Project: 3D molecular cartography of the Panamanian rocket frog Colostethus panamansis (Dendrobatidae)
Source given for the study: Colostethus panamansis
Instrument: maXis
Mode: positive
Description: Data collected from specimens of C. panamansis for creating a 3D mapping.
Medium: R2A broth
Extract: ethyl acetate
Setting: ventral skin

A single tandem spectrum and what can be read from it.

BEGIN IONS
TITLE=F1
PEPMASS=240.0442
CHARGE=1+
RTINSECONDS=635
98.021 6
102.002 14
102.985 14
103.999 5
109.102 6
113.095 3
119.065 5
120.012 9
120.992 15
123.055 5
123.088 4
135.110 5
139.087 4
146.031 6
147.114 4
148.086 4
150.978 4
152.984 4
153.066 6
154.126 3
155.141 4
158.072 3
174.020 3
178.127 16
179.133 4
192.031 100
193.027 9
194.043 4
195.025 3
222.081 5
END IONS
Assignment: Formula only (level 4): ion C7H9F3N3OS+; adduct uncertain.
Assigned peaks: 192.031 = C7H8F2NOS+; 150.978 = C3HF2N2OS+; 123.055 = C6H7N2O+; 120.992 = C4H3F2S+; 119.065 = C6H9F2+; 98.021 = C2H3F3N+
